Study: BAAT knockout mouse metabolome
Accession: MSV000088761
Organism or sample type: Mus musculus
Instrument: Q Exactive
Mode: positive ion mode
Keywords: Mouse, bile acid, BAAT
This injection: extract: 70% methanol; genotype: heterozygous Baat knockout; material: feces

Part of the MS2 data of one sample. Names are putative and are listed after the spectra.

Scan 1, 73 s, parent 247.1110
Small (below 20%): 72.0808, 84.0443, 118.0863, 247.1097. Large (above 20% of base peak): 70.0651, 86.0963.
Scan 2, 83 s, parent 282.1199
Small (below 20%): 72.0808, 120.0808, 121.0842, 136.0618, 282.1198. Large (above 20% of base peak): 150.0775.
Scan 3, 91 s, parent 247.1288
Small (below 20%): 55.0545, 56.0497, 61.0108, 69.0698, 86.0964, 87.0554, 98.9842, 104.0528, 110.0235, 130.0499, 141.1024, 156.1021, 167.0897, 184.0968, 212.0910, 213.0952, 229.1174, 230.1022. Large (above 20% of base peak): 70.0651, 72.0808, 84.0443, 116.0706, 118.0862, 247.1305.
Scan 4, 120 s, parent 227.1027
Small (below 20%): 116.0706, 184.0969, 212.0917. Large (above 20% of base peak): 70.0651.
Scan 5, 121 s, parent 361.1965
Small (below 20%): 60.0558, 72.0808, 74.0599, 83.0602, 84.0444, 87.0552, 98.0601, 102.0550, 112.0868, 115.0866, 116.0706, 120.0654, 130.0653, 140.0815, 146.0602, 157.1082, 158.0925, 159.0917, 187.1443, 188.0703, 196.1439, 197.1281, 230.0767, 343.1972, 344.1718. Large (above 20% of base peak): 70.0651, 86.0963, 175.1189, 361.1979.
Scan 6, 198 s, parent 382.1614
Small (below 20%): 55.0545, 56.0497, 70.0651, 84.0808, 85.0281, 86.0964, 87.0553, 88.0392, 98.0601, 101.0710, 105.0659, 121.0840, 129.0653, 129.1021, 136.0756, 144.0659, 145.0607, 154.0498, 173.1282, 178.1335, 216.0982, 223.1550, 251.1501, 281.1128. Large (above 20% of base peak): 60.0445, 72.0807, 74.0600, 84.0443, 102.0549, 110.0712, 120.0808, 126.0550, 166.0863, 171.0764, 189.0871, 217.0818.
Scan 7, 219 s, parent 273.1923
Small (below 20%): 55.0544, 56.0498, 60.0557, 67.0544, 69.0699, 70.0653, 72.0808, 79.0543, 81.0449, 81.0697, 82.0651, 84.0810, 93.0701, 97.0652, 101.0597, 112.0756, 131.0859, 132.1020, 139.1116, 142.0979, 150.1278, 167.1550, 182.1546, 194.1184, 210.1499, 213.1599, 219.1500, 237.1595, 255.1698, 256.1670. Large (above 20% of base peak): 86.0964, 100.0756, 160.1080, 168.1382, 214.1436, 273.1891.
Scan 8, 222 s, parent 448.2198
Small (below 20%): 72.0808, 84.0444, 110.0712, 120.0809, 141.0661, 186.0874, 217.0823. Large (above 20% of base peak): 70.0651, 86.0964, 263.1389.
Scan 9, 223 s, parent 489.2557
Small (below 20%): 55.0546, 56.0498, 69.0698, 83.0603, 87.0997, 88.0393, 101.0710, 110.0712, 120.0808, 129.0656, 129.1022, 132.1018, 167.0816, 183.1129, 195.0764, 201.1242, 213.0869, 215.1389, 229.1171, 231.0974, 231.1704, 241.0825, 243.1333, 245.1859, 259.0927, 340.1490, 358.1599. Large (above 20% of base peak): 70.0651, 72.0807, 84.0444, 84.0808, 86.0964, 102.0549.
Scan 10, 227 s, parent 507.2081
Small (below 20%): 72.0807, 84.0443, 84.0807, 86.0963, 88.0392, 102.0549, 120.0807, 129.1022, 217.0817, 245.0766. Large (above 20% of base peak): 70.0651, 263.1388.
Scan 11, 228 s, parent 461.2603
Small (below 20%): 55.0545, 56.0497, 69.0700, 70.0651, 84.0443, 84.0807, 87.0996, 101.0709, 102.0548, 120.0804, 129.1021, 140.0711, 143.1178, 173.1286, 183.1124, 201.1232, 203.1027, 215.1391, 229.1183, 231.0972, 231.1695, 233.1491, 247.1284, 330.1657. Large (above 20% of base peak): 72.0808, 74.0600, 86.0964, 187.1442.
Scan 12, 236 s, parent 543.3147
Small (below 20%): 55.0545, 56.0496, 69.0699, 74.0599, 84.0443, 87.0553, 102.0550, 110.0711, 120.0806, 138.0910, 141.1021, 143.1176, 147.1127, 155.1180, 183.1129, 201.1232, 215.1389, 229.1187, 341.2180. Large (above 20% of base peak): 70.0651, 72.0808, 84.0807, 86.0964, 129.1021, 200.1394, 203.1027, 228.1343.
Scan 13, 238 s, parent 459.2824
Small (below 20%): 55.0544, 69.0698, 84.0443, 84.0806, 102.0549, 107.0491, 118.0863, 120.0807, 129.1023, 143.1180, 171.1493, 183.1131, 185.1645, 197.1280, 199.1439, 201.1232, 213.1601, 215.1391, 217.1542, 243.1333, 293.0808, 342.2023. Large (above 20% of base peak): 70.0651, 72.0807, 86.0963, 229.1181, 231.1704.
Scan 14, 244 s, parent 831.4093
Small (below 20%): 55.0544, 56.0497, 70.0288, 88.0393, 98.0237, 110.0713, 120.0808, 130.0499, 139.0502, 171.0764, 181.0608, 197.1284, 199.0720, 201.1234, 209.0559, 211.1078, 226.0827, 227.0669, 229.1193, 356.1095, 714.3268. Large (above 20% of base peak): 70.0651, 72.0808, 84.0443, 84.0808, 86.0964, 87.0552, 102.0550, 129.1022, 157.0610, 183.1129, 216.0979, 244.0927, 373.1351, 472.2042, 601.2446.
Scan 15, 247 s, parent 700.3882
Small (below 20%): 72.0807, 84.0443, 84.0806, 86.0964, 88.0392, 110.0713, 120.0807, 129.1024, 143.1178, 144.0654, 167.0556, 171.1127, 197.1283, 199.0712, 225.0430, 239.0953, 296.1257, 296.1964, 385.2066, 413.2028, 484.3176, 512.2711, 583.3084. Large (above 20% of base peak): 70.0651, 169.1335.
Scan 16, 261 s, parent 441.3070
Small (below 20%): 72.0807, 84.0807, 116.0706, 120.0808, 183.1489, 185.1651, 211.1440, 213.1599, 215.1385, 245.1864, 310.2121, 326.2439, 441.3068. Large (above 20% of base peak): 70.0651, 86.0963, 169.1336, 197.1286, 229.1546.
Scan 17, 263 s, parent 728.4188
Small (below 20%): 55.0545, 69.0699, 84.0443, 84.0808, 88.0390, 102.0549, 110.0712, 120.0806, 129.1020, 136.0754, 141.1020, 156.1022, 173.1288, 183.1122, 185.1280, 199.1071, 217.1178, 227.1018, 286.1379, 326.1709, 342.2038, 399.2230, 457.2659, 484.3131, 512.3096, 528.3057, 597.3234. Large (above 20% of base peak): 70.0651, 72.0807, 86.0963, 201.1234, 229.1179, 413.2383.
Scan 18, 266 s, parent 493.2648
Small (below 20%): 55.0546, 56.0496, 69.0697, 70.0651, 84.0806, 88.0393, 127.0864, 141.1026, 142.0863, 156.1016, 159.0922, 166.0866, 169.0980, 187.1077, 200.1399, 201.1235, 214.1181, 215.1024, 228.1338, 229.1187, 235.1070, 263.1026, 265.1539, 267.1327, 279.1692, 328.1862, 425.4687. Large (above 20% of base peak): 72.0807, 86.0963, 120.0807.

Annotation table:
1 (247.1110): The ion is C10H19N2O3S+. Likely class: Carboxylic acids and derivatives.
Peak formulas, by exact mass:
- 70.0651: C4H8N+ loss of C6H11NO3S
- 72.0808: C4H10N+ loss of C6H9NO3S
- 84.0443: C4H6NO+ loss of C6H13NO2S
- 86.0963: C5H12N+ loss of C5H7NO3S
- 118.0863: C5H12NO2+ loss of C5H7NOS
- 247.1097: C10H19N2O3S+ (precursor)
2 (282.1199): The ion is C11H16N5O4+. Likely class: Purine nucleosides.
Peak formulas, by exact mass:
- 72.0808: C4H10N+
- 120.0808: C8H10N+ loss of C3H6N4O4
- 150.0775: C6H8N5+ loss of C5H8O4
- 282.1198: C11H16N5O4+ (precursor)
3 (247.1288): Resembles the [M+H]+ spectrum of Gamma-Glutamylalanine (CC(NC(=O)CCC(N)C(=O)O)C(=O)O, m/z 219.0975); the precursor differs by +C2H4. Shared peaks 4, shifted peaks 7. So [M+H]+ of C10H18N2O5. The link is tentative.
Peak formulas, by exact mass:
- 56.0497: C3H6N+ loss of C7H13NO5
- 69.0698: C5H9+ loss of C5H10N2O5
- 70.0651: C4H8N+ loss of C6H11NO5
- 72.0808: C4H10N+ loss of C6H9NO5
- 84.0443: C4H6NO+ loss of C6H13NO4
- 118.0862: C5H12NO2+ loss of C5H7NO3
- 130.0499: C5H8NO3+ loss of C5H11NO2
- 156.1021: C8H14NO2+ loss of C2H5NO3
- 184.0968: C9H14NO3+ loss of CH5NO2
- 229.1174: C10H17N2O4+ loss of H2O
- 230.1022: C10H16NO5+ loss of NH3
- 247.1305: C10H19N2O5+ (precursor)
4 (227.1027): The ion is C10H15N2O4+. Likely class: Carboxylic acids and derivatives.
Peak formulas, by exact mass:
- 70.0651: C4H8N+ loss of C6H7NO4
- 116.0706: C5H10NO2+ loss of C5H5NO2
- 184.0969: C9H14NO3+ loss of HNCO
5 (361.1965): C17H25N6O3+; most likely C17H24N6O3 as [M+H]+. No structure assigned. Likely class: Carboxylic acids and derivatives.
Peak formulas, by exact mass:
- 70.0651: C4H8N+
- 72.0808: C4H10N+
- 74.0599: C3H8NO+
- 83.0602: C4H7N2+
- 84.0444: C4H6NO+
- 86.0963: C5H12N+
- 112.0868: C5H10N3+
- 115.0866: C5H11N2O+
- 116.0706: C5H10NO2+
- 120.0654: C4H10NO3+
- 130.0653: C9H8N+
- 146.0602: C9H8NO+
- 157.1082: C6H13N4O+
- 158.0925: C6H12N3O2+
- 159.0917: C10H11N2+
- 175.1189: C6H15N4O2+ loss of C11H10N2O
- 188.0703: C11H10NO2+ loss of C6H15N5O
- 196.1439: C10H18N3O+ loss of C7H7N3O2
- 344.1718: C17H22N5O3+ loss of NH3
- 361.1979: C17H25N6O3+ (precursor)
Structure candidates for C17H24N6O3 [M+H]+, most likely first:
- 19% N=C(N)NCCCC(N)C(=O)NC(Cc1c[nH]c2ccccc12)C(=O)O
- 81% something else
6 (382.1614): C17H24N3O7+; most likely C17H23N3O7 as [M+H]+. No structure assigned.
Peak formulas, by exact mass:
- 55.0545: C4H7+
- 56.0497: C3H6N+
- 60.0445: C2H6NO+
- 70.0651: C4H8N+
- 72.0807: C4H10N+
- 74.0600: C3H8NO+
- 84.0443: C4H6NO+
- 84.0808: C5H10N+
- 85.0281: C4H5O2+
- 86.0964: C5H12N+
- 87.0553: C3H7N2O+
- 88.0392: C3H6NO2+
- 98.0601: C5H8NO+
- 101.0710: C4H9N2O+
- 102.0549: C4H8NO2+
- 105.0659: C3H9N2O2+
- 110.0712: C5H8N3+
- 120.0808: C8H10N+
- 126.0550: C6H8NO2+
- 129.0653: C5H9N2O2+
- 129.1021: C6H13N2O+
- 136.0756: C8H10NO+
- 144.0659: C6H10NO3+
- 145.0607: C5H9N2O3+
- 154.0498: C7H8NO3+
- 166.0863: C9H12NO2+
- 171.0764: C7H11N2O3+
- 173.1282: C8H17N2O2+
- 178.1335: C10H16N3+
- 189.0871: C7H13N2O4+ loss of C10H11NO3
- 216.0982: C8H14N3O4+ loss of C9H10O3
- 217.0818: C8H13N2O5+ loss of C9H11NO2
- 281.1128: C13H17N2O5+ loss of C4H7NO2
Structure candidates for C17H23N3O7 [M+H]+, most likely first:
- 9% Asp-Thr-Phe, CC(O)C(NC(=O)C(N)CC(=O)O)C(=O)NC(Cc1ccccc1)C(=O)O
- 7% Ser-Glu-Phe, NC(CO)C(=O)NC(CCC(=O)O)C(=O)NC(Cc1ccccc1)C(=O)O
- 4% Glu-Ser-Phe, NC(CCC(=O)O)C(=O)NC(CO)C(=O)NC(Cc1ccccc1)C(=O)O
- 80% something else
7 (273.1923): Unknown.
8 (448.2198): C21H30N5O6+; most likely C21H29N5O6 as [M+H]+. No structure assigned. Likely class: Polypeptides.
Peak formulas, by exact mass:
- 70.0651: C4H8N+
- 72.0808: C4H10N+
- 86.0964: C5H12N+
- 120.0809: C8H10N+
- 141.0661: C6H9N2O2+
- 186.0874: C7H12N3O3+
- 263.1389: C14H19N2O3+ loss of C7H11N3O3
Structure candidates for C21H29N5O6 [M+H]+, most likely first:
- 13% CC(NC(=O)C(N)CC(N)=O)C(=O)N1CCCC1C(=O)NC(Cc1ccccc1)C(=O)O (in silico)
- 10% NCC(=O)NC(CCC(N)=O)C(=O)N1CCCC1C(=O)NC(Cc1ccccc1)C(=O)O
- 77% something else
9 (489.2557): C21H37N4O9+; most likely C21H36N4O9 as [M+H]+. No structure assigned. Likely class: Polypeptides.
Peak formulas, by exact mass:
- 55.0546: C4H7+
- 56.0498: C3H6N+
- 69.0698: C5H9+
- 70.0651: C4H8N+
- 72.0807: C4H10N+
- 84.0444: C4H6NO+
- 84.0808: C5H10N+
- 86.0964: C5H12N+
- 102.0549: C4H8NO2+
- 110.0712: C5H8N3+
- 120.0808: C8H10N+
- 129.0656: C5H9N2O2+
- 129.1022: C6H13N2O+
- 132.1018: C6H14NO2+
- 195.0764: C9H11N2O3+
- 201.1242: C9H17N2O3+
- 213.0869: C9H13N2O4+
- 215.1389: C10H19N2O3+
- 231.0974: C9H15N2O5+
- 231.1704: C11H23N2O3+
- 241.0825: C10H13N2O5+
- 243.1333: C11H19N2O4+
- 245.1859: C12H25N2O3+
- 259.0927: C10H15N2O6+
- 358.1599: C15H24N3O7+ loss of C6H13NO2
10 (507.2081): The ion is C23H31N4O9+. Likely class: Polypeptides.
Peak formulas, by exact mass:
- 70.0651: C4H8N+
- 72.0807: C4H10N+
- 84.0443: C4H6NO+
- 84.0807: C5H10N+
- 86.0963: C5H12N+
- 102.0549: C4H8NO2+
- 120.0807: C8H10N+
- 217.0817: C8H13N2O5+
- 263.1388: C14H19N2O3+
11 (461.2603): C20H37N4O8+; most likely C20H36N4O8 as [M+H]+. No structure assigned.
Peak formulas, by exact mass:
- 56.0497: C3H6N+
- 70.0651: C4H8N+
- 72.0808: C4H10N+
- 74.0600: C3H8NO+
- 84.0443: C4H6NO+
- 84.0807: C5H10N+
- 86.0964: C5H12N+
- 101.0709: C4H9N2O+
- 102.0548: C4H8NO2+
- 120.0804: C8H10N+
- 129.1021: C6H13N2O+
- 140.0711: C7H10NO2+
- 173.1286: C8H17N2O2+
- 183.1124: C9H15N2O2+
- 187.1442: C9H19N2O2+
- 201.1232: C9H17N2O3+
- 203.1027: C8H15N2O4+
- 215.1391: C10H19N2O3+
- 229.1183: C10H17N2O4+
- 231.0972: C9H15N2O5+
- 231.1695: C11H23N2O3+
- 233.1491: C10H21N2O4+
- 247.1284: C10H19N2O5+
12 (543.3147): C24H43N6O8+; most likely C24H42N6O8 as [M+H]+. No structure assigned. Likely class: Polypeptides.
Peak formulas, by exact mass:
- 55.0545: C4H7+
- 56.0496: C3H6N+
- 69.0699: C5H9+
- 70.0651: C4H8N+
- 72.0808: C4H10N+
- 84.0443: C4H6NO+
- 84.0807: C5H10N+
- 86.0964: C5H12N+
- 87.0553: C3H7N2O+
- 102.0550: C4H8NO2+
- 110.0711: C5H8N3+
- 120.0806: C8H10N+
- 129.1021: C6H13N2O+
- 141.1021: C7H13N2O+
- 155.1180: C8H15N2O+
- 183.1129: C9H15N2O2+
- 200.1394: C9H18N3O2+
- 201.1232: C9H17N2O3+
- 203.1027: C8H15N2O4+
- 215.1389: C10H19N2O3+
- 228.1343: C10H18N3O3+
13 (459.2824): C21H39N4O7+; most likely C21H38N4O7 as [M+H]+. No structure assigned.
Peak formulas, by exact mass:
- 55.0544: C4H7+
- 69.0698: C5H9+
- 70.0651: C4H8N+
- 72.0807: C4H10N+
- 84.0443: C4H6NO+
- 84.0806: C5H10N+
- 86.0963: C5H12N+
- 102.0549: C4H8NO2+
- 107.0491: C7H7O+
- 118.0863: C5H12NO2+
- 129.1023: C6H13N2O+
- 171.1493: C9H19N2O+
- 183.1131: C9H15N2O2+
- 185.1645: C10H21N2O+
- 197.1280: C10H17N2O2+
- 201.1232: C9H17N2O3+
- 213.1601: C11H21N2O2+
- 215.1391: C10H19N2O3+
- 229.1181: C10H17N2O4+
- 231.1704: C11H23N2O3+
- 243.1333: C11H19N2O4+
- 342.2023: C16H28N3O5+ loss of C5H11NO2
14 (831.4093): C35H59N8O15+; most likely C35H58N8O15 as [M+H]+. No structure assigned. Likely class: Carboxylic acids and derivatives.
Peak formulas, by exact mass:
- 55.0544: C4H7+
- 56.0497: C3H6N+
- 70.0288: C3H4NO+
- 70.0651: C4H8N+
- 72.0808: C4H10N+
- 84.0443: C4H6NO+
- 84.0808: C5H10N+
- 86.0964: C5H12N+
- 87.0552: C3H7N2O+
- 88.0393: C3H6NO2+
- 98.0237: C4H4NO2+
- 102.0550: C4H8NO2+
- 110.0713: C5H8N3+
- 120.0808: C8H10N+
- 129.1022: C6H13N2O+
- 130.0499: C5H8NO3+
- 139.0502: C6H7N2O2+
- 157.0610: C6H9N2O3+
- 171.0764: C7H11N2O3+
- 181.0608: C8H9N2O3+
- 183.1129: C9H15N2O2+
- 197.1284: C10H17N2O2+
- 201.1234: C9H17N2O3+
- 209.0559: C9H9N2O4+
- 211.1078: C10H15N2O3+
- 216.0979: C8H14N3O4+
- 244.0927: C9H14N3O5+
15 (700.3882): C31H54N7O11+; most likely C31H53N7O11 as [M+H]+. No structure assigned. Likely class: Polypeptides.
Peak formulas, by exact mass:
- 70.0651: C4H8N+
- 72.0807: C4H10N+
- 84.0443: C4H6NO+
- 84.0806: C5H10N+
- 86.0964: C5H12N+
- 110.0713: C5H8N3+
- 120.0807: C8H10N+
- 129.1024: C6H13N2O+
- 169.1335: C9H17N2O+
- 197.1283: C10H17N2O2+
- 296.1257: C14H14N7O+
- 296.1964: C15H26N3O3+
- 484.3176: C28H42N3O4+
- 512.2711: C23H38N5O8+ loss of C8H16N2O3
16 (441.3070): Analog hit: diprotin A | CCC(C)C(N)C(=O)N1CCCC1C(=O)NC(C(=O)O)C(C)CC | [M+H]+ | delta +99.0684 | +C5H9NO. (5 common, 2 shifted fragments) Likely C22H40N4O5, observed as [M+H]+. The formula is firmer than the structure.
Peak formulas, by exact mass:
- 70.0651: C4H8N+
- 86.0963: C5H12N+
- 116.0706: C5H10NO2+
- 169.1336: C9H17N2O+
- 183.1489: C10H19N2O+
- 185.1651: C10H21N2O+
- 197.1286: C10H17N2O2+
- 211.1440: C11H19N2O2+
- 215.1385: C10H19N2O3+
- 229.1546: C11H21N2O3+
- 310.2121: C16H28N3O3+ loss of C6H13NO2
- 441.3068: C22H41N4O5+ (precursor)
17 (728.4188): C33H58N7O11+; most likely C33H57N7O11 as [M+H]+. No structure assigned. Likely class: Polypeptides.
Peak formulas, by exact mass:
- 69.0699: C5H9+
- 70.0651: C4H8N+
- 72.0807: C4H10N+
- 84.0443: C4H6NO+
- 84.0808: C5H10N+
- 86.0963: C5H12N+
- 102.0549: C4H8NO2+
- 110.0712: C5H8N3+
- 120.0806: C8H10N+
- 129.1020: C6H13N2O+
- 136.0754: C8H10NO+
- 141.1020: C7H13N2O+
- 173.1288: C8H17N2O2+
- 185.1280: C9H17N2O2+
- 199.1071: C9H15N2O3+
- 201.1234: C9H17N2O3+
- 217.1178: C9H17N2O4+
- 227.1018: C10H15N2O4+
- 229.1179: C10H17N2O4+
- 597.3234: C27H45N6O9+ loss of C6H13NO2
18 (493.2648): C24H37N4O7+; most likely C24H36N4O7 as [M+H]+. No structure assigned. Likely class: Polypeptides.
Peak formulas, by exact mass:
- 55.0546: C4H7+
- 69.0697: C5H9+
- 70.0651: C4H8N+
- 72.0807: C4H10N+
- 84.0806: C5H10N+
- 86.0963: C5H12N+
- 88.0393: C3H6NO2+
- 120.0807: C8H10N+
- 127.0864: C6H11N2O+
- 141.1026: C7H13N2O+
- 142.0863: C7H12NO2+
- 156.1016: C8H14NO2+
- 166.0866: C9H12NO2+
- 187.1077: C8H15N2O3+
- 200.1399: C9H18N3O2+
- 201.1235: C9H17N2O3+
- 215.1024: C9H15N2O4+
- 229.1187: C10H17N2O4+
- 235.1070: C12H15N2O3+
- 263.1026: C13H15N2O4+
- 265.1539: C14H21N2O3+
- 267.1327: C13H19N2O4+
- 279.1692: C15H23N2O3+
- 328.1862: C15H26N3O5+ loss of C9H11NO2
